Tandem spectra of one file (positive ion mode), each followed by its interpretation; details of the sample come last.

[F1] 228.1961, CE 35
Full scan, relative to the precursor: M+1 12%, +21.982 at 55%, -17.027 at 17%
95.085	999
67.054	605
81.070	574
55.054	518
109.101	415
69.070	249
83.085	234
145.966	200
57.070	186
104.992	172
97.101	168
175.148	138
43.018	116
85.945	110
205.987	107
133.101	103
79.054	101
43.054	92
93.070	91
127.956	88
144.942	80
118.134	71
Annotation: Composition C13H26NO2+; not identified further. tR 11.7 min.
Peak assignments: 175.148 = C13H19+ | 133.101 = C10H13+ | 109.101 = C8H13+ | 97.101 = C7H13+ | 95.085 = C7H11+ | 93.070 = C7H9+ | 83.085 = C6H11+ | 81.070 = C6H9+ | 79.054 = C6H7+ | 69.070 = C5H9+ | 67.054 = C5H7+ | 57.070 = C4H9+ | 55.054 = C4H7+ | 43.054 = C3H7+ | 43.018 = C2H3O+

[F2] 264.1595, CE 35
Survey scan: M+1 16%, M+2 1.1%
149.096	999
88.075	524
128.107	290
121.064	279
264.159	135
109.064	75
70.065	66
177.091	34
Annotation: Composition C15H22NO3+; not identified further. Likely class: Organooxygen compounds. tR 11.5 min.
Peak assignments: 264.159 = C15H22NO3+ (precursor) | 149.096 = C10H13O+ | 128.107 = C7H14NO+ | 121.064 = C8H9O+ | 109.064 = C7H9O+ | 88.075 = C4H10NO+ | 70.065 = C4H8N+

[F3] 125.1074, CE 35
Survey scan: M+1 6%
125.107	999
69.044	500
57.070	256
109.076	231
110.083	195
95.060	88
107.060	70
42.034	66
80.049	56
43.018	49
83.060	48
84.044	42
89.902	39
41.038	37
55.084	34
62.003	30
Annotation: Composition C7H13N2+; not identified further. tR 11.3 min.
Peak assignments: 125.107 = C7H13N2+ (precursor) | 109.076 = C6H9N2+ | 95.060 = C5H7N2+ | 83.060 = C4H7N2+ | 80.049 = C5H6N+ | 69.044 = C3H5N2+ | 57.070 = C4H9+ | 42.034 = C2H4N+ | 41.038 = C3H5+

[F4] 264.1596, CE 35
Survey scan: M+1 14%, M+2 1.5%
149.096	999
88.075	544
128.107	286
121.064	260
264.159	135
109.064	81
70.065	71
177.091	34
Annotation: C15H22NO3+; most likely C15H21NO3 as [M+H]+. No structure assigned. tR 11.2 min.
Peak assignments: 264.159 = C15H22NO3+ (precursor) | 149.096 = C10H13O+ | 128.107 = C7H14NO+ | 121.064 = C8H9O+ | 109.064 = C7H9O+ | 88.075 = C4H10NO+ | 70.065 = C4H8N+
Chance of each structure for C15H21NO3 [M+H]+: 1-(4-methoxyphenyl)-2-methyl-2-morpholin-4-ylpropan-1-one, COc1ccc(C(=O)C(C)(C)N2CCOCC2)cc1, p=49% | 1-(3-methoxyphenyl)-2-methyl-2-morpholin-4-ylpropan-1-one, COc1cccc(C(=O)C(C)(C)N2CCOCC2)c1, p=26% | something else, p=25%

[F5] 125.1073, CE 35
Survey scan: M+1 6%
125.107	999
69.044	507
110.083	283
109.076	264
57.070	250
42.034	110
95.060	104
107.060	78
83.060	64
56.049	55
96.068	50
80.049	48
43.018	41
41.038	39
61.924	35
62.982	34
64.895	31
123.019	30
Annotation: Composition C7H13N2+; not identified further. Likely class: Azoles. tR 11.2 min.
Peak assignments: 125.107 = C7H13N2+ (precursor) | 109.076 = C6H9N2+ | 95.060 = C5H7N2+ | 83.060 = C4H7N2+ | 80.049 = C5H6N+ | 69.044 = C3H5N2+ | 57.070 = C4H9+ | 56.049 = C3H6N+ | 42.034 = C2H4N+ | 41.038 = C3H5+

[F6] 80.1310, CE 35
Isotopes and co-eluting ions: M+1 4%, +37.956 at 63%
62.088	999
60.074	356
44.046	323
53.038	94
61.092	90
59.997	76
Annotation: Unassigned. tR 11.7 min.

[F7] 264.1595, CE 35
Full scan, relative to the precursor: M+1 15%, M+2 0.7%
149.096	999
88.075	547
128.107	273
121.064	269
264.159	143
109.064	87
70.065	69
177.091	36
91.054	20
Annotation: Composition C15H22NO3+; not identified further. tR 11.4 min.
Peak assignments: 264.159 = C15H22NO3+ (precursor) | 149.096 = C10H13O+ | 128.107 = C7H14NO+ | 121.064 = C8H9O+ | 109.064 = C7H9O+ | 88.075 = C4H10NO+ | 70.065 = C4H8N+

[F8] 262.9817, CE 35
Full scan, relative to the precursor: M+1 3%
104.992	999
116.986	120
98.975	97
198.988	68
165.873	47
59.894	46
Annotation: Unknown. tR 11.2 min.

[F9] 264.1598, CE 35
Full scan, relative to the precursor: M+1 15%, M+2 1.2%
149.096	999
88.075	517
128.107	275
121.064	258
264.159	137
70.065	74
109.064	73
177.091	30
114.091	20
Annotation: C15H22NO3+; most likely C15H21NO3 as [M+H]+. No structure assigned. Likely class: Organooxygen compounds. tR 11.6 min.
Peak assignments: 264.159 = C15H22NO3+ (precursor) | 149.096 = C10H13O+ | 128.107 = C7H14NO+ | 121.064 = C8H9O+ | 109.064 = C7H9O+ | 88.075 = C4H10NO+ | 70.065 = C4H8N+
Chance of each structure for C15H21NO3 [M+H]+: 1-(4-methoxyphenyl)-2-methyl-2-morpholin-4-ylpropan-1-one, COc1ccc(C(=O)C(C)(C)N2CCOCC2)cc1, p=49% | 1-(3-methoxyphenyl)-2-methyl-2-morpholin-4-ylpropan-1-one, COc1cccc(C(=O)C(C)(C)N2CCOCC2)c1, p=26% | something else, p=25%

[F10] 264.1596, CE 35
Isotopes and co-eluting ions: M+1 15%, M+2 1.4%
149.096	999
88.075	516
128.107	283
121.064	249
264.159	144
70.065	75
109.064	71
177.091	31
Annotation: Composition C15H22NO3+; not identified further. tR 11.3 min.
Peak assignments: 264.159 = C15H22NO3+ (precursor) | 149.096 = C10H13O+ | 128.107 = C7H14NO+ | 121.064 = C8H9O+ | 109.064 = C7H9O+ | 88.075 = C4H10NO+ | 70.065 = C4H8N+

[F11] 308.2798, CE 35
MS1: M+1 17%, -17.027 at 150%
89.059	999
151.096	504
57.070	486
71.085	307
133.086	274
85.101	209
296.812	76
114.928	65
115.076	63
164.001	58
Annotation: C16H38NO4+; most likely C16H34O4 as [M+NH4]+. No structure assigned. tR 11.4 min.
Peak assignments: 151.096 = C6H15O4+ | 115.076 = C6H11O2+ | 85.101 = C6H13+ | 71.085 = C5H11+ | 57.070 = C4H9+
Chance of each structure for C16H34O4 [M+NH4]+: 2-[2-(2-decoxyethoxy)ethoxy]ethanol, CCCCCCCCCCOCCOCCOCCO, p=49% | 2-[2-[2-(8-methylnonoxy)ethoxy]ethoxy]ethanol, CC(C)CCCCCCCOCCOCCOCCO, p=14% | 2-[2-[2-(3-methylnonoxy)ethoxy]ethoxy]ethanol, CCCCCCC(C)CCOCCOCCOCCO, p=6% | 2-[2-[2-(7-methylnonoxy)ethoxy]ethoxy]ethanol, CCC(C)CCCCCCOCCOCCOCCO, p=4% | something else, p=27%

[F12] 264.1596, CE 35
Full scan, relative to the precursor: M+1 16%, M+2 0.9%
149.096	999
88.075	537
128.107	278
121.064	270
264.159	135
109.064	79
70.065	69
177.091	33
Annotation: Composition C15H22NO3+; not identified further. tR 11.7 min.
Peak assignments: 264.159 = C15H22NO3+ (precursor) | 149.096 = C10H13O+ | 128.107 = C7H14NO+ | 121.064 = C8H9O+ | 109.064 = C7H9O+ | 88.075 = C4H10NO+ | 70.065 = C4H8N+

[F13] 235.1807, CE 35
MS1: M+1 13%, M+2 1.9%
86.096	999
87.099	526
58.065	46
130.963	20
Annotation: C14H23N2O+; most likely C14H22N2O as [M+H]+. No structure assigned. Likely class: Benzene and substituted derivatives. tR 11.3 min.
Peak assignments: 86.096 = C5H12N+ | 58.065 = C3H8N+

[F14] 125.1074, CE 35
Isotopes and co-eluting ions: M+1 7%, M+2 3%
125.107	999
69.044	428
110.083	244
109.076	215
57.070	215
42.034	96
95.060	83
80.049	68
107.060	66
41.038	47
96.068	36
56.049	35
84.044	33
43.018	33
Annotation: Composition C7H13N2+; not identified further. tR 11.4 min.
Peak assignments: 125.107 = C7H13N2+ (precursor) | 109.076 = C6H9N2+ | 95.060 = C5H7N2+ | 80.049 = C5H6N+ | 69.044 = C3H5N2+ | 57.070 = C4H9+ | 56.049 = C3H6N+ | 42.034 = C2H4N+ | 41.038 = C3H5+

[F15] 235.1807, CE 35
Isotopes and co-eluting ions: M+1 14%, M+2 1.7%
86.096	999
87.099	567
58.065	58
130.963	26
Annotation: C14H23N2O+; most likely C14H22N2O as [M+H]+. No structure assigned. tR 11.4 min.
Peak assignments: 86.096 = C5H12N+ | 58.065 = C3H8N+

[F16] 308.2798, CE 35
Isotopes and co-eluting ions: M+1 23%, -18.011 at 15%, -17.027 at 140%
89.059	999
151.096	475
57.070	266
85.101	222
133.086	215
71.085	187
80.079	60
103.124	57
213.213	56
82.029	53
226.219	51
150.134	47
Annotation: C16H38NO4+; most likely C16H34O4 as [M+NH4]+. No structure assigned. tR 11.3 min.
Peak assignments: 151.096 = C6H15O4+ | 85.101 = C6H13+ | 71.085 = C5H11+ | 57.070 = C4H9+
Chance of each structure for C16H34O4 [M+NH4]+: 2-[2-(2-decoxyethoxy)ethoxy]ethanol, CCCCCCCCCCOCCOCCOCCO, p=49% | 2-[2-[2-(8-methylnonoxy)ethoxy]ethoxy]ethanol, CC(C)CCCCCCCOCCOCCOCCO, p=14% | 2-[2-[2-(3-methylnonoxy)ethoxy]ethoxy]ethanol, CCCCCCC(C)CCOCCOCCOCCO, p=6% | 2-[2-[2-(7-methylnonoxy)ethoxy]ethoxy]ethanol, CCC(C)CCCCCCOCCOCCOCCO, p=4% | something else, p=27%

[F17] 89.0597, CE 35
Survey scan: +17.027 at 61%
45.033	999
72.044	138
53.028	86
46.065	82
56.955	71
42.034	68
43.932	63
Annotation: Composition C4H9O2+; not identified further. Possibly formed in the source. tR 11.4 min.
Peak assignments: 45.033 = C2H5O+

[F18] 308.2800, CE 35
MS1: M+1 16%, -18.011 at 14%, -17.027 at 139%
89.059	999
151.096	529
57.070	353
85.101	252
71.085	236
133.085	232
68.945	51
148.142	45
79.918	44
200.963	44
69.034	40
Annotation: C16H38NO4+; most likely C16H34O4 as [M+NH4]+. No structure assigned. tR 11.6 min.
Peak assignments: 151.096 = C6H15O4+ | 85.101 = C6H13+ | 71.085 = C5H11+ | 57.070 = C4H9+
Chance of each structure for C16H34O4 [M+NH4]+: 2-[2-(2-decoxyethoxy)ethoxy]ethanol, CCCCCCCCCCOCCOCCOCCO, p=49% | 2-[2-[2-(8-methylnonoxy)ethoxy]ethoxy]ethanol, CC(C)CCCCCCCOCCOCCOCCO, p=14% | 2-[2-[2-(3-methylnonoxy)ethoxy]ethoxy]ethanol, CCCCCCC(C)CCOCCOCCOCCO, p=6% | 2-[2-[2-(7-methylnonoxy)ethoxy]ethoxy]ethanol, CCC(C)CCCCCCOCCOCCOCCO, p=4% | something else, p=27%

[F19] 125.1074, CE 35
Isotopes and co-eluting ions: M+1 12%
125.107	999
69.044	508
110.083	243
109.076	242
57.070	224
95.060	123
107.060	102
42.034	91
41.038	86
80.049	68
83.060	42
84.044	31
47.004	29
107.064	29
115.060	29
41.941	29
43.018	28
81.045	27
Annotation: Composition C7H13N2+; not identified further. Likely class: Azoles. tR 11.5 min.
Peak assignments: 125.107 = C7H13N2+ (precursor) | 109.076 = C6H9N2+ | 95.060 = C5H7N2+ | 83.060 = C4H7N2+ | 81.045 = C4H5N2+ | 80.049 = C5H6N+ | 69.044 = C3H5N2+ | 57.070 = C4H9+ | 42.034 = C2H4N+ | 41.038 = C3H5+

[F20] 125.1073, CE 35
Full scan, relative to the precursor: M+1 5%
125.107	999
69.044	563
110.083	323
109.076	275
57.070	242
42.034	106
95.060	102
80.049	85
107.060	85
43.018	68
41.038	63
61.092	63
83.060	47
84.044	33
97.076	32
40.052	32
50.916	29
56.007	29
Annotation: Composition C7H13N2+; not identified further. tR 11.7 min.
Peak assignments: 125.107 = C7H13N2+ (precursor) | 109.076 = C6H9N2+ | 97.076 = C5H9N2+ | 95.060 = C5H7N2+ | 83.060 = C4H7N2+ | 80.049 = C5H6N+ | 69.044 = C3H5N2+ | 57.070 = C4H9+ | 42.034 = C2H4N+ | 41.038 = C3H5+

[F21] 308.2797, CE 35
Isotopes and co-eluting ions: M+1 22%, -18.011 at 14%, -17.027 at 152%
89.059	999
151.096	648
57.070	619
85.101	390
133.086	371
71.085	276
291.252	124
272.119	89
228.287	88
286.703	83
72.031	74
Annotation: C16H38NO4+; most likely C16H34O4 as [M+NH4]+. No structure assigned. Likely class: Organooxygen compounds. tR 11.3 min.
Peak assignments: 291.252 = C16H35O4+ | 151.096 = C6H15O4+ | 85.101 = C6H13+ | 71.085 = C5H11+ | 57.070 = C4H9+
Chance of each structure for C16H34O4 [M+NH4]+: 2-[2-(2-decoxyethoxy)ethoxy]ethanol, CCCCCCCCCCOCCOCCOCCO, p=49% | 2-[2-[2-(8-methylnonoxy)ethoxy]ethoxy]ethanol, CC(C)CCCCCCCOCCOCCOCCO, p=14% | 2-[2-[2-(3-methylnonoxy)ethoxy]ethoxy]ethanol, CCCCCCC(C)CCOCCOCCOCCO, p=6% | 2-[2-[2-(7-methylnonoxy)ethoxy]ethoxy]ethanol, CCC(C)CCCCCCOCCOCCOCCO, p=4% | something else, p=27%

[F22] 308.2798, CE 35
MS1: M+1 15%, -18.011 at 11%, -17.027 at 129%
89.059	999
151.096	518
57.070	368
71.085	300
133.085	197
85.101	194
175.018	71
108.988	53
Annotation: C16H38NO4+; most likely C16H34O4 as [M+NH4]+. No structure assigned. Likely class: Organooxygen compounds. tR 11.2 min.
Peak assignments: 151.096 = C6H15O4+ | 85.101 = C6H13+ | 71.085 = C5H11+ | 57.070 = C4H9+
Chance of each structure for C16H34O4 [M+NH4]+: 2-[2-(2-decoxyethoxy)ethoxy]ethanol, CCCCCCCCCCOCCOCCOCCO, p=49% | 2-[2-[2-(8-methylnonoxy)ethoxy]ethoxy]ethanol, CC(C)CCCCCCCOCCOCCOCCO, p=14% | 2-[2-[2-(3-methylnonoxy)ethoxy]ethoxy]ethanol, CCCCCCC(C)CCOCCOCCOCCO, p=6% | 2-[2-[2-(7-methylnonoxy)ethoxy]ethoxy]ethanol, CCC(C)CCCCCCOCCOCCOCCO, p=4% | something else, p=27%

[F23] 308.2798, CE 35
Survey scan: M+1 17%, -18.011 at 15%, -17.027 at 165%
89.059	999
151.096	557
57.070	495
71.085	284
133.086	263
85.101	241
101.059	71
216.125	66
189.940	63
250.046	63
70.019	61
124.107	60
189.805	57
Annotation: C16H38NO4+; most likely C16H34O4 as [M+NH4]+. No structure assigned. Likely class: Organooxygen compounds. tR 11.5 min.
Peak assignments: 151.096 = C6H15O4+ | 101.059 = C5H9O2+ | 85.101 = C6H13+ | 71.085 = C5H11+ | 57.070 = C4H9+
Chance of each structure for C16H34O4 [M+NH4]+: 2-[2-(2-decoxyethoxy)ethoxy]ethanol, CCCCCCCCCCOCCOCCOCCO, p=49% | 2-[2-[2-(8-methylnonoxy)ethoxy]ethoxy]ethanol, CC(C)CCCCCCCOCCOCCOCCO, p=14% | 2-[2-[2-(3-methylnonoxy)ethoxy]ethoxy]ethanol, CCCCCCC(C)CCOCCOCCOCCO, p=6% | 2-[2-[2-(7-methylnonoxy)ethoxy]ethoxy]ethanol, CCC(C)CCCCCCOCCOCCOCCO, p=4% | something else, p=27%

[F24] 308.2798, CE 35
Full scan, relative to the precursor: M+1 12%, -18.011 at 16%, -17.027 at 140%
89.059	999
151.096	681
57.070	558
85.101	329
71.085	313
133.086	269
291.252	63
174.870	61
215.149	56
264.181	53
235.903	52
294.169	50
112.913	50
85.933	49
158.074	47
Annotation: C16H38NO4+; most likely C16H34O4 as [M+NH4]+. No structure assigned. Likely class: Organooxygen compounds. tR 11.7 min.
Peak assignments: 291.252 = C16H35O4+ | 151.096 = C6H15O4+ | 85.101 = C6H13+ | 71.085 = C5H11+ | 57.070 = C4H9+
Chance of each structure for C16H34O4 [M+NH4]+: 2-[2-(2-decoxyethoxy)ethoxy]ethanol, CCCCCCCCCCOCCOCCOCCO, p=49% | 2-[2-[2-(8-methylnonoxy)ethoxy]ethoxy]ethanol, CC(C)CCCCCCCOCCOCCOCCO, p=14% | 2-[2-[2-(3-methylnonoxy)ethoxy]ethoxy]ethanol, CCCCCCC(C)CCOCCOCCOCCO, p=6% | 2-[2-[2-(7-methylnonoxy)ethoxy]ethoxy]ethanol, CCC(C)CCCCCCOCCOCCOCCO, p=4% | something else, p=27%

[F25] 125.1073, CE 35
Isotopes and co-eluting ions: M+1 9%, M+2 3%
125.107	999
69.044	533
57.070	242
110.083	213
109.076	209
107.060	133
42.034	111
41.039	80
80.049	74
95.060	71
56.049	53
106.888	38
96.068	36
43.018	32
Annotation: Composition C7H13N2+; not identified further. tR 11.6 min.
Peak assignments: 125.107 = C7H13N2+ (precursor) | 109.076 = C6H9N2+ | 95.060 = C5H7N2+ | 80.049 = C5H6N+ | 69.044 = C3H5N2+ | 57.070 = C4H9+ | 56.049 = C3H6N+ | 42.034 = C2H4N+ | 41.039 = C3H5+

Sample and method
Source: Homo sapiens
Acquired on: Thermo Orbitrap Fusion Lumos Tribrid
Sample: clinical group: leukemia, long-term responder to CD19 CAR T therapy; method: HILIC positive; material: bone marrow serum; time: day 28 after CAR T infusion; treatment: CD19 CAR T cell therapy; outcome: Long-term responders
Data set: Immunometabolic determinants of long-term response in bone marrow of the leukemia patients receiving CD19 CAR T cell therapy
